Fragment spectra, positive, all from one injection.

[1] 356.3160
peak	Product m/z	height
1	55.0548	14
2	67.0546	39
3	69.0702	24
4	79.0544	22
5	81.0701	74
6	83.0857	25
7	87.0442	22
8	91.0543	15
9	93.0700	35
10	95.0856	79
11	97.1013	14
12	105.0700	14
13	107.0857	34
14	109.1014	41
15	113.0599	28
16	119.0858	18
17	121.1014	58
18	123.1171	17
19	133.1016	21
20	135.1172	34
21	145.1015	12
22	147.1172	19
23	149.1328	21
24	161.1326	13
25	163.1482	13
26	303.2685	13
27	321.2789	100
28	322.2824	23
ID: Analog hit: MG 18:2 | [M+NH4]+ | delta -15.9949 | -O. (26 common, 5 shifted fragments) Formula C21H38O3, [M+NH4]+. Treat the relationship as a lead only. Retention 6.2 min.
Peak formulas, by exact mass: 67.0546: C5H7+; 69.0702: C5H9+; 79.0544: C6H7+; 81.0701: C6H9+; 83.0857: C6H11+; 91.0543: C7H7+; 93.0700: C7H9+; 95.0856: C7H11+; 97.1013: C7H13+; 105.0700: C8H9+; 107.0857: C8H11+; 109.1014: C8H13+; 119.0858: C9H11+; 121.1014: C9H13+; 123.1171: C9H15+; 133.1016: C10H13+; 135.1172: C10H15+; 147.1172: C11H15+; 149.1328: C11H17+; 161.1326: C12H17+ (C9H25NO3 lost); 163.1482: C12H19+ (C9H23NO3 lost); 321.2789: C21H37O2+ (H2O + NH3 lost)

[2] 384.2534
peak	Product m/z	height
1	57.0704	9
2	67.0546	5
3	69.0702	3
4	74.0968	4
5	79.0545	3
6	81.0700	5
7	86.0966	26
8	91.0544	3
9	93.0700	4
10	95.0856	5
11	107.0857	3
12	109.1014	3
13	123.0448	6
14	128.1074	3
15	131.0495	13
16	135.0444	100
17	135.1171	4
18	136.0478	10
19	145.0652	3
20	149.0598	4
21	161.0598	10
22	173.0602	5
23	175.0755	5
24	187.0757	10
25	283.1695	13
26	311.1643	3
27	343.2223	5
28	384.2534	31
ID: guineensine, C24H33NO3, [M+H]+, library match (level 2). SMILES c1(C=CCCCCCCC=CC=CC(=O)NCC(C)C)ccc2c(c1)OCO2 The spectrum does not place double bonds or branches. Compound class: Benzodioxoles. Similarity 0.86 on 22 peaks. Retention 6.2 min.
Peak formulas, by exact mass: 57.0704: C4H9+; 67.0546: C5H7+; 74.0968: C4H12N+; 81.0700: C6H9+; 86.0966: C5H12N+; 91.0544: C7H7+; 95.0856: C7H11+; 109.1014: C8H13+; 123.0448: C7H7O2+; 128.1074: C7H14NO+; 131.0495: C9H7O+; 135.0444: C8H7O2+; 149.0598: C9H9O2+; 161.0598: C10H9O2+; 173.0602: C11H9O2+; 175.0755: C11H11O2+; 187.0757: C12H11O2+ (C12H23NO lost); 283.1695: C19H23O2+ (C5H11NO lost); 311.1643: C20H23O3+ (C4H11N lost); 384.2534: C24H34NO3+ precursor

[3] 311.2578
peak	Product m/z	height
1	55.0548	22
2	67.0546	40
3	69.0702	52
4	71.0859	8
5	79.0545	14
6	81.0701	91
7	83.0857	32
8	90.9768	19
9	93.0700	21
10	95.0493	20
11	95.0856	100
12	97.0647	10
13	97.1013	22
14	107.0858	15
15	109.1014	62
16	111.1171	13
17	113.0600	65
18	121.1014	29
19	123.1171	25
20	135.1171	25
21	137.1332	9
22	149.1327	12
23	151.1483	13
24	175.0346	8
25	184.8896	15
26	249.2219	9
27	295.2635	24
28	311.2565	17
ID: Tentative composition C19H35O3+. Another ion of the same compound would help confirm this. Retention 6.4 min.
Peak formulas, by exact mass: 55.0548: C4H7+; 67.0546: C5H7+; 69.0702: C5H9+; 71.0859: C5H11+; 79.0545: C6H7+; 81.0701: C6H9+; 83.0857: C6H11+; 93.0700: C7H9+; 95.0493: C6H7O+; 95.0856: C7H11+; 97.0647: C6H9O+; 97.1013: C7H13+; 107.0858: C8H11+; 109.1014: C8H13+; 111.1171: C8H15+; 113.0600: C6H9O2+ (C13H26O lost); 121.1014: C9H13+ (C10H22O3 lost); 123.1171: C9H15+ (C10H20O3 lost); 135.1171: C10H15+ (C9H20O3 lost); 137.1332: C10H17+ (C9H18O3 lost); 149.1327: C11H17+ (C8H18O3 lost); 151.1483: C11H19+ (C8H16O3 lost); 249.2219: C17H29O+ (C2H6O2 lost); 311.2565: C19H35O3+ precursor

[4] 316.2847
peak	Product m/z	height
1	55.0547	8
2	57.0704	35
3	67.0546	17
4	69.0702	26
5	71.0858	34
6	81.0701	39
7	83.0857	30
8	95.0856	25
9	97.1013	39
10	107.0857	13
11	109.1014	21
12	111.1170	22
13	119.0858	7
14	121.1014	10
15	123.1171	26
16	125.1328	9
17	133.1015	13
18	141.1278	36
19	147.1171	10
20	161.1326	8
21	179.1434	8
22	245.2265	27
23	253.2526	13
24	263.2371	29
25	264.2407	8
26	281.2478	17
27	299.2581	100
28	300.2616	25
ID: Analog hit: Neodihydroprotolichesterinic acid | CC1C(=O)OC(CCCCCCCCCC(C)(C)C)C1C(=O)O | [M+NH4]+ | delta -27.9949 | -CO. (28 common, 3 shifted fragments) So [M+NH4]+ of C18H34O3. The scaffold is a hypothesis. Retention 6.1 min.
Peak formulas, by exact mass: 55.0547: C4H7+; 57.0704: C4H9+; 67.0546: C5H7+; 69.0702: C5H9+; 71.0858: C5H11+; 81.0701: C6H9+; 83.0857: C6H11+; 95.0856: C7H11+; 97.1013: C7H13+; 107.0857: C8H11+; 109.1014: C8H13+; 111.1170: C8H15+; 119.0858: C9H11+ (C9H27NO3 lost); 121.1014: C9H13+ (C9H25NO3 lost); 123.1171: C9H15+ (C9H23NO3 lost); 133.1015: C10H13+ (C8H25NO3 lost); 147.1171: C11H15+ (C7H23NO3 lost); 161.1326: C12H17+ (C6H21NO3 lost); 245.2265: C18H29+ (H9NO3 lost); 253.2526: C17H33O+ (CH5NO2 lost); 263.2371: C18H31O+ (2 H2O + NH3 lost); 281.2478: C18H33O2+ (H2O + NH3 lost); 299.2581: C18H35O3+ (NH3 lost)

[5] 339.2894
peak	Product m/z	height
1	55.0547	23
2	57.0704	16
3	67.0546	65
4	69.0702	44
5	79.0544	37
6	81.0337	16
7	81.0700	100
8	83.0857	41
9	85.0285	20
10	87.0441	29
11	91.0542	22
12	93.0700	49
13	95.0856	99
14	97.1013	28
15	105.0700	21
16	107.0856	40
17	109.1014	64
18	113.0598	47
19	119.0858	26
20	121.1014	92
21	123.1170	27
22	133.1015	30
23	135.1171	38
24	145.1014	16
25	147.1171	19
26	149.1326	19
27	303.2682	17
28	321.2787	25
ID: The ion is C21H39O3+. Retention 6.2 min.
Peak formulas, by exact mass: 55.0547: C4H7+; 57.0704: C4H9+; 67.0546: C5H7+; 69.0702: C5H9+; 79.0544: C6H7+; 81.0337: C5H5O+; 81.0700: C6H9+; 83.0857: C6H11+; 85.0285: C4H5O2+; 87.0441: C4H7O2+; 91.0542: C7H7+; 93.0700: C7H9+; 95.0856: C7H11+; 97.1013: C7H13+; 105.0700: C8H9+; 107.0856: C8H11+; 109.1014: C8H13+; 113.0598: C6H9O2+; 119.0858: C9H11+; 121.1014: C9H13+; 123.1170: C9H15+; 133.1015: C10H13+; 135.1171: C10H15+; 145.1014: C11H13+ (C10H26O3 lost); 147.1171: C11H15+ (C10H24O3 lost); 149.1326: C11H17+ (C10H22O3 lost); 303.2682: C21H35O+ (2 H2O lost); 321.2787: C21H37O2+ (H2O lost)

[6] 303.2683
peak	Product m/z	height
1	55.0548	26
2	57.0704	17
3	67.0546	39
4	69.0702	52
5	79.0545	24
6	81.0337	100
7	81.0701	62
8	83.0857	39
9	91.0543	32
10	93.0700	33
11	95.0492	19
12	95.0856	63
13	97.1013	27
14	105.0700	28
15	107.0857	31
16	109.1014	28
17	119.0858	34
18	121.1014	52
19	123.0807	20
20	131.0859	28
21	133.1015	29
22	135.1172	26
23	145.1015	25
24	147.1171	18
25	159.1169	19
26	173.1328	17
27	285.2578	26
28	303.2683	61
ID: The ion is C21H35O+. Retention 6.2 min.
Peak formulas, by exact mass: 55.0548: C4H7+; 57.0704: C4H9+; 67.0546: C5H7+; 69.0702: C5H9+; 79.0545: C6H7+; 81.0337: C5H5O+; 81.0701: C6H9+; 83.0857: C6H11+; 91.0543: C7H7+; 93.0700: C7H9+; 95.0492: C6H7O+; 95.0856: C7H11+; 97.1013: C7H13+; 105.0700: C8H9+ (C13H26O lost); 107.0857: C8H11+ (C13H24O lost); 109.1014: C8H13+ (C13H22O lost); 119.0858: C9H11+ (C12H24O lost); 121.1014: C9H13+ (C12H22O lost); 123.0807: C8H11O+ (C13H24 lost); 131.0859: C10H11+ (C11H24O lost); 133.1015: C10H13+ (C11H22O lost); 135.1172: C10H15+ (C11H20O lost); 145.1015: C11H13+ (C10H22O lost); 147.1171: C11H15+ (C10H20O lost); 159.1169: C12H15+ (C9H20O lost); 173.1328: C13H17+ (C8H18O lost); 285.2578: C21H33+ (H2O lost); 303.2683: C21H35O+ precursor

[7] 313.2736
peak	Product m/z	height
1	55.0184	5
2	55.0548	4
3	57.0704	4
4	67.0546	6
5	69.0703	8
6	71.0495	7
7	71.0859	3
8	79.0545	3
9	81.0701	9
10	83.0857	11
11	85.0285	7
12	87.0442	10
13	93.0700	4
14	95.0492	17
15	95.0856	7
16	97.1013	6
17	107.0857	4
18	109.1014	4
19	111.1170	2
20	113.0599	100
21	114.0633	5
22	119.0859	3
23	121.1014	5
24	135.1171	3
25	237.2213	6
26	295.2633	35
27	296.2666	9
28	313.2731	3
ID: The ion is C19H37O3+. Retention 6.3 min.
Peak formulas, by exact mass: 55.0184: C3H3O+; 57.0704: C4H9+; 67.0546: C5H7+; 69.0703: C5H9+; 71.0495: C4H7O+; 81.0701: C6H9+; 83.0857: C6H11+; 85.0285: C4H5O2+; 87.0442: C4H7O2+; 93.0700: C7H9+; 95.0492: C6H7O+; 95.0856: C7H11+; 97.1013: C7H13+; 109.1014: C8H13+; 113.0599: C6H9O2+; 121.1014: C9H13+ (C10H24O3 lost); 237.2213: C16H29O+ (C3H8O2 lost); 295.2633: C19H35O2+ (H2O lost); 313.2731: C19H37O3+ precursor

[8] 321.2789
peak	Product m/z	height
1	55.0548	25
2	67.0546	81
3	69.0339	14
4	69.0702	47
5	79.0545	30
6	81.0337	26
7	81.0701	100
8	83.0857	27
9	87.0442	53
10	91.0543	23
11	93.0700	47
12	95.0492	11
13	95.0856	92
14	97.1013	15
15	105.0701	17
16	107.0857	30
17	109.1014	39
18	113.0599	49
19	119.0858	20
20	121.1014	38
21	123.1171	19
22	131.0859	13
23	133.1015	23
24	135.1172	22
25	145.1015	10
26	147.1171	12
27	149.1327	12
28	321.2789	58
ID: The ion is C21H37O2+. Retention 6.2 min.
Peak formulas, by exact mass: 55.0548: C4H7+; 67.0546: C5H7+; 69.0339: C4H5O+; 69.0702: C5H9+; 79.0545: C6H7+; 81.0337: C5H5O+; 81.0701: C6H9+; 83.0857: C6H11+; 87.0442: C4H7O2+; 91.0543: C7H7+; 93.0700: C7H9+; 95.0492: C6H7O+; 95.0856: C7H11+; 97.1013: C7H13+; 105.0701: C8H9+; 107.0857: C8H11+; 109.1014: C8H13+; 113.0599: C6H9O2+; 119.0858: C9H11+; 121.1014: C9H13+; 123.1171: C9H15+ (C12H22O2 lost); 131.0859: C10H11+ (C11H26O2 lost); 133.1015: C10H13+ (C11H24O2 lost); 135.1172: C10H15+ (C11H22O2 lost); 145.1015: C11H13+ (C10H24O2 lost); 147.1171: C11H15+ (C10H22O2 lost); 149.1327: C11H17+ (C10H20O2 lost); 321.2789: C21H37O2+ precursor

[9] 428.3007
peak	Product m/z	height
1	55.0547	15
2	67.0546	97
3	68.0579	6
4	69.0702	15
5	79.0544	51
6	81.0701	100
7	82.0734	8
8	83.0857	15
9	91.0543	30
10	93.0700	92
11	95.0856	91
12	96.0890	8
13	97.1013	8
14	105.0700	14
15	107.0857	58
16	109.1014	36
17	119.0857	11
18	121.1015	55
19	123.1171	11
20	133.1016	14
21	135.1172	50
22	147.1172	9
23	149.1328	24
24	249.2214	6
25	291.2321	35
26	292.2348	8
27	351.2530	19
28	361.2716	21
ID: Ion C23H42NO6+, likely [M+NH4]+ of C23H38O6; structure open. Class: Fatty Acyls. Retention 6.4 min.
Peak formulas, by exact mass: 55.0547: C4H7+; 67.0546: C5H7+; 69.0702: C5H9+; 79.0544: C6H7+; 81.0701: C6H9+; 83.0857: C6H11+; 91.0543: C7H7+; 93.0700: C7H9+; 95.0856: C7H11+; 97.1013: C7H13+; 105.0700: C8H9+; 107.0857: C8H11+; 109.1014: C8H13+; 119.0857: C9H11+; 121.1015: C9H13+; 123.1171: C9H15+; 133.1016: C10H13+; 135.1172: C10H15+; 147.1172: C11H15+; 149.1328: C11H17+; 249.2214: C17H29O+ (C6H13NO5 lost); 291.2321: C19H31O2+ (C4H11NO4 lost); 351.2530: C21H35O4+ (C2H7NO2 lost)

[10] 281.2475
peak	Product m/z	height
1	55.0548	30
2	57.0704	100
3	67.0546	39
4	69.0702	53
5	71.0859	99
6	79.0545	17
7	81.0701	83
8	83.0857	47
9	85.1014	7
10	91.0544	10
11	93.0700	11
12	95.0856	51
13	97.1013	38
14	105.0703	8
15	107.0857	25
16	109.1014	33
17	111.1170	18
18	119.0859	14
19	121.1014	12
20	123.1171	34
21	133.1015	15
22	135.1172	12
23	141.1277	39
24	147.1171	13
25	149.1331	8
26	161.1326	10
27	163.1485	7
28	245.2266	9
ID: The ion is C18H33O2+. Class: Fatty Acyls. Retention 6.1 min.
Peak formulas, by exact mass: 55.0548: C4H7+; 57.0704: C4H9+; 67.0546: C5H7+; 69.0702: C5H9+; 71.0859: C5H11+; 79.0545: C6H7+; 81.0701: C6H9+; 83.0857: C6H11+ (C12H22O2 lost); 85.1014: C6H13+ (C12H20O2 lost); 91.0544: C7H7+ (C11H26O2 lost); 93.0700: C7H9+ (C11H24O2 lost); 95.0856: C7H11+ (C11H22O2 lost); 97.1013: C7H13+ (C11H20O2 lost); 105.0703: C8H9+ (C10H24O2 lost); 107.0857: C8H11+ (C10H22O2 lost); 109.1014: C8H13+ (C10H20O2 lost); 111.1170: C8H15+ (C10H18O2 lost); 119.0859: C9H11+ (C9H22O2 lost); 121.1014: C9H13+ (C9H20O2 lost); 123.1171: C9H15+ (C9H18O2 lost); 133.1015: C10H13+ (C8H20O2 lost); 135.1172: C10H15+ (C8H18O2 lost); 141.1277: C9H17O+ (C9H16O lost); 147.1171: C11H15+ (C7H18O2 lost); 149.1331: C11H17+ (C7H16O2 lost); 163.1485: C12H19+ (C6H14O2 lost); 245.2266: C18H29+ (2 H2O lost)

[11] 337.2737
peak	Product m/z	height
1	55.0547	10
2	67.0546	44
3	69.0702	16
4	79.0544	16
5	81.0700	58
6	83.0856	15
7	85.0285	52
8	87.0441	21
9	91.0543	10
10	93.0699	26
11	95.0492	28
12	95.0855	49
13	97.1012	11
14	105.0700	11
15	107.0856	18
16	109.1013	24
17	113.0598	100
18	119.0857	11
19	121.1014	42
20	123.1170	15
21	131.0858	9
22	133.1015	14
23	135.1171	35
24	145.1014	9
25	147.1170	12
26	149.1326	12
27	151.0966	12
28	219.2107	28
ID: The ion is C21H37O3+. Retention 6.0 min.
Peak formulas, by exact mass: 55.0547: C4H7+; 67.0546: C5H7+; 69.0702: C5H9+; 79.0544: C6H7+; 81.0700: C6H9+; 83.0856: C6H11+; 85.0285: C4H5O2+; 87.0441: C4H7O2+; 91.0543: C7H7+; 93.0699: C7H9+; 95.0492: C6H7O+; 95.0855: C7H11+; 97.1012: C7H13+; 105.0700: C8H9+; 107.0856: C8H11+; 109.1013: C8H13+; 113.0598: C6H9O2+; 119.0857: C9H11+; 121.1014: C9H13+; 123.1170: C9H15+; 131.0858: C10H11+; 133.1015: C10H13+; 135.1171: C10H15+; 145.1014: C11H13+ (C10H24O3 lost); 147.1170: C11H15+ (C10H22O3 lost); 149.1326: C11H17+ (C10H20O3 lost); 219.2107: C16H27+ (C5H10O3 lost)

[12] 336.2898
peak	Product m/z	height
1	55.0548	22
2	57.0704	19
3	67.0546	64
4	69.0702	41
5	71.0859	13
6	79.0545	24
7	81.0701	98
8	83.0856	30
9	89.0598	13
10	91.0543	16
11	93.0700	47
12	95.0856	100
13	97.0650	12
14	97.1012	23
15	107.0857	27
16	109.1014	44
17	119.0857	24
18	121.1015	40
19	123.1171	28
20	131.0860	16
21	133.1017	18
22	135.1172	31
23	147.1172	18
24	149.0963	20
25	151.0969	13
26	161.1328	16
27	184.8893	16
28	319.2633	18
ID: The ion is C21H38NO2+. Retention 6.4 min.
Peak formulas, by exact mass: 55.0548: C4H7+; 57.0704: C4H9+; 67.0546: C5H7+; 69.0702: C5H9+; 71.0859: C5H11+; 79.0545: C6H7+; 81.0701: C6H9+; 83.0856: C6H11+; 91.0543: C7H7+; 93.0700: C7H9+; 95.0856: C7H11+; 97.0650: C6H9O+; 97.1012: C7H13+; 107.0857: C8H11+; 109.1014: C8H13+; 119.0857: C9H11+; 121.1015: C9H13+; 123.1171: C9H15+; 131.0860: C10H11+; 133.1017: C10H13+; 135.1172: C10H15+; 147.1172: C11H15+ (C10H23NO2 lost); 149.0963: C10H13O+ (C11H25NO lost); 161.1328: C12H17+ (C9H21NO2 lost); 319.2633: C21H35O2+ (NH3 lost)

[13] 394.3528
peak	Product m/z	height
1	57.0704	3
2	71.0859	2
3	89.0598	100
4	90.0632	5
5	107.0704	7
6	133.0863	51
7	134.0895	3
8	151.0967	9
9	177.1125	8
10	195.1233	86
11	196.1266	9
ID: Ion C21H48NO5+, likely [M+NH4]+ of C21H44O5; structure open. Class: Organooxygen compounds. Retention 6.3 min.
Peak formulas, by exact mass: 107.0704: C4H11O3+; 151.0967: C6H15O4+; 195.1233: C8H19O5+ (C13H29N lost)
Candidates for C21H44O5 [M+NH4]+, with the chance of each: 2-[2-[2-(2-tridecoxyethoxy)ethoxy]ethoxy]ethanol, CCCCCCCCCCCCCOCCOCCOCCOCCO 13%; 2-[2-[2-(2-tridecan-7-yloxyethoxy)ethoxy]ethoxy]ethanol, CCCCCCC(CCCCCC)OCCOCCOCCOCCO 6%; CCCCCCCCCCCC(C)OCCOCCOCCOCCO (in silico) 4%; none of these 77%

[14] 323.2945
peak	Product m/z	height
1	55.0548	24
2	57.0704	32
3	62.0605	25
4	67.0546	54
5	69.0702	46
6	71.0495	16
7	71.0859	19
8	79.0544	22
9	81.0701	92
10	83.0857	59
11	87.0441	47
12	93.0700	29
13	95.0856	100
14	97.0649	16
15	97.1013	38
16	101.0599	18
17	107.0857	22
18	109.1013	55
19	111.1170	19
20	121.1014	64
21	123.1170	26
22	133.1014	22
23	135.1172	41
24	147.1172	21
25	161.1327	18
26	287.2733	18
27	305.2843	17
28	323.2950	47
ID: The ion is C21H39O2+. Retention 6.1 min.
Peak formulas, by exact mass: 55.0548: C4H7+; 57.0704: C4H9+; 67.0546: C5H7+; 69.0702: C5H9+; 71.0495: C4H7O+; 71.0859: C5H11+; 79.0544: C6H7+; 81.0701: C6H9+; 83.0857: C6H11+; 87.0441: C4H7O2+; 93.0700: C7H9+; 95.0856: C7H11+; 97.0649: C6H9O+; 97.1013: C7H13+; 101.0599: C5H9O2+; 107.0857: C8H11+; 109.1013: C8H13+; 111.1170: C8H15+; 121.1014: C9H13+; 123.1170: C9H15+; 133.1014: C10H13+ (C11H26O2 lost); 135.1172: C10H15+ (C11H24O2 lost); 147.1172: C11H15+ (C10H24O2 lost); 161.1327: C12H17+ (C9H22O2 lost); 287.2733: C21H35+ (2 H2O lost); 305.2843: C21H37O+ (H2O lost); 323.2950: C21H39O2+ precursor

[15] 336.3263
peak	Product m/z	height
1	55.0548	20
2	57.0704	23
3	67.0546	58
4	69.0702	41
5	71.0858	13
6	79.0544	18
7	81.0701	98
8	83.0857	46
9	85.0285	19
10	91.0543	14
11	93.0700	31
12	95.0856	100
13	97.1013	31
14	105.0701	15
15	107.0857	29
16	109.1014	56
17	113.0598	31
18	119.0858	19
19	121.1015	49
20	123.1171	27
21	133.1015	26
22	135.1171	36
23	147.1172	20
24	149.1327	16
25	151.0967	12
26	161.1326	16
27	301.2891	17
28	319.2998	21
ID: The ion is C22H42NO+. Retention 6.2 min.
Peak formulas, by exact mass: 55.0548: C4H7+; 57.0704: C4H9+; 67.0546: C5H7+; 69.0702: C5H9+; 71.0858: C5H11+; 79.0544: C6H7+; 81.0701: C6H9+; 83.0857: C6H11+; 91.0543: C7H7+; 93.0700: C7H9+; 95.0856: C7H11+; 97.1013: C7H13+; 105.0701: C8H9+; 107.0857: C8H11+; 109.1014: C8H13+; 119.0858: C9H11+; 121.1015: C9H13+; 123.1171: C9H15+; 133.1015: C10H13+; 135.1171: C10H15+; 147.1172: C11H15+ (C11H27NO lost); 149.1327: C11H17+ (C11H25NO lost); 161.1326: C12H17+ (C10H25NO lost); 301.2891: C22H37+ (H2O + NH3 lost); 319.2998: C22H39O+ (NH3 lost)

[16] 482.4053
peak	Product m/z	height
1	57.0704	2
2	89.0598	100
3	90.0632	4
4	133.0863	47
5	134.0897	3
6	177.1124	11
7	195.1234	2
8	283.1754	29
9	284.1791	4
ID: Ion C25H56NO7+, likely [M+NH4]+ of C25H52O7; structure open. Class: Organooxygen compounds. Retention 6.3 min.
Peak formulas, by exact mass: 283.1754: C12H27O7+ (C13H29N lost)
Candidates for C25H52O7 [M+NH4]+, with the chance of each: CCCCCCCCCCCCCOCCOCCOCCOCCOCCOCCO 28%; CCCCCCCCCCCC(C)OCCOCCOCCOCCOCCOCCO (in silico) 6%; none of these 66%

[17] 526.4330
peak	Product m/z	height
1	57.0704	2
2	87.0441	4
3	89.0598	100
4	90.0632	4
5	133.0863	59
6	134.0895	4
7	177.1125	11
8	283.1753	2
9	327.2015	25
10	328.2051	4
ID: Ion C27H60NO8+, likely [M+NH4]+ of C27H56O8; structure open. Retention 6.2 min.
Peak formulas, by exact mass: 327.2015: C14H31O8+ (C13H29N lost)
Candidates for C27H56O8 [M+NH4]+, with the chance of each: CCCCCCCCCCCCCOCCOCCOCCOCCOCCOCCOCCO 19%; CCCCCCCCCCCC(C)OCCOCCOCCOCCOCCOCCOCCO (in silico) 10%; none of these 71%

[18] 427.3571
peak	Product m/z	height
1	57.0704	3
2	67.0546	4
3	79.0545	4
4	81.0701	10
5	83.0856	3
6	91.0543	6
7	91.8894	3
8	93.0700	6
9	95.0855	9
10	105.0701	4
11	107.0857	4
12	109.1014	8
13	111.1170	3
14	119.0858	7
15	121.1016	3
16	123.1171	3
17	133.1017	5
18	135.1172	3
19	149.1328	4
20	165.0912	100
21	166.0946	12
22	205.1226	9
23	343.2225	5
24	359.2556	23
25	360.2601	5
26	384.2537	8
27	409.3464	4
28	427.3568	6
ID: Tentative composition C29H47O2+. Retention 6.2 min.
Peak formulas, by exact mass: 81.0701: C6H9+; 91.0543: C7H7+; 93.0700: C7H9+; 95.0855: C7H11+; 105.0701: C8H9+; 107.0857: C8H11+; 109.1014: C8H13+; 119.0858: C9H11+; 133.1017: C10H13+; 149.1328: C11H17+; 165.0912: C10H13O2+; 205.1226: C13H17O2+; 427.3568: C29H47O2+ precursor

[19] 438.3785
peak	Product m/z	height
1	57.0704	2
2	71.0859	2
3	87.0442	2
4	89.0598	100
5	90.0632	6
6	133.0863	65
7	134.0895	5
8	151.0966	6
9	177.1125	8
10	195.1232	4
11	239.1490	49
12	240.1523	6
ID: Ion C23H52NO6+, likely [M+NH4]+ of C23H48O6; structure open. Class: Organooxygen compounds. Retention 6.3 min.
Peak formulas, by exact mass: 151.0966: C6H15O4+; 239.1490: C10H23O6+ (C13H29N lost)
Candidates for C23H48O6 [M+NH4]+, with the chance of each: 2-[2-[2-[2-(2-tridecoxyethoxy)ethoxy]ethoxy]ethoxy]ethanol, CCCCCCCCCCCCCOCCOCCOCCOCCOCCO 22%; CCCCCCCCCCCC(C)OCCOCCOCCOCCOCCO (in silico) 5%; none of these 73%

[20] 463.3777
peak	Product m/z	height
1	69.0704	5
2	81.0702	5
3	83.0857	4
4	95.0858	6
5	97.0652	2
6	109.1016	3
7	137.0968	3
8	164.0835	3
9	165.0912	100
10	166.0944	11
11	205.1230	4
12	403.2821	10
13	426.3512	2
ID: Ion C29H51O4+, likely [M+H]+ of C29H50O4; structure open. Class: Prenol lipids. Retention 6.0 min.
Peak formulas, by exact mass: 69.0704: C5H9+; 81.0702: C6H9+; 95.0858: C7H11+; 165.0912: C10H13O2+; 205.1230: C13H17O2+
Candidates for C29H50O4 [M+H]+, with the chance of each: Cc1c(C)c2c(c(C)c1O)CCC(C)(CCCC(C)CCCC(C)(O)CCCC(C)(C)O)O2 18%; Cc1c(C)c2c(c(C)c1O)CCC(C)(CCCC(C)CC(O)CC(C)CCCC(C)(C)O)O2 5%; CC1=C(C)C(=O)C(CCC(C)(O)CCCC(C)CCCC(C)CCCC(C)CO)=C(C)C1=O 5%; none of these 72%

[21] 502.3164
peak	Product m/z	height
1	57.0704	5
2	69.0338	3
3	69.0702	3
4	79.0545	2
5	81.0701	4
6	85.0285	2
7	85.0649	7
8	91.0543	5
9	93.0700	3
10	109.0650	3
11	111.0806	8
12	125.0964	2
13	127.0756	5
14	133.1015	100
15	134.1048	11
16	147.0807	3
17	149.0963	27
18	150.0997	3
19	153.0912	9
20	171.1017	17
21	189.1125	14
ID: Level 3: C29H40O6 | [M+NH4]+ | CCCc1ccc(C2OC(C(O)CO)C3OC(c4ccc(CCC)cc4)OC(CCC)C3O2)cc1 or isomer. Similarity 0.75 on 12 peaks. Retention 6.3 min.
Peak formulas, by exact mass: 79.0545: C6H7+; 85.0649: C5H9O+; 91.0543: C7H7+; 109.0650: C7H9O+; 133.1015: C10H13+; 147.0807: C10H11O+; 149.0963: C10H13O+; 153.0912: C9H13O2+; 171.1017: C9H15O3+; 189.1125: C9H17O4+

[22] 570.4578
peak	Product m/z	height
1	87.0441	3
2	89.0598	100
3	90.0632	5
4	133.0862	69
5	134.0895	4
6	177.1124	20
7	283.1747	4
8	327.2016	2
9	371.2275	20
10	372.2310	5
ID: Ion C29H64NO9+, likely [M+NH4]+ of C29H60O9; structure open. Class: Organooxygen compounds. Retention 6.2 min.
Peak formulas, by exact mass: 89.0598: C4H9O2+; 133.0862: C6H13O3+; 177.1124: C8H17O4+; 283.1747: C12H27O7+; 371.2275: C16H35O9+ (C13H29N lost)
Candidates for C29H60O9 [M+NH4]+, with the chance of each: CCCCCCCCCCCC(C)OCCOCCOCCOCCOCCOCCOCCOCCO 26%; CCCCCCCCCCCCCOCCOCCOCCOCCOCCOCCOCCOCCO 14%; CCCCCCCCCCC(CC)OCCOCCOCCOCCOCCOCCOCCOCCO (in silico) 4%; CCCCCCC(CCCCCC)OCCOCCOCCOCCOCCOCCOCCOCCO (in silico) 3%; none of these 53%

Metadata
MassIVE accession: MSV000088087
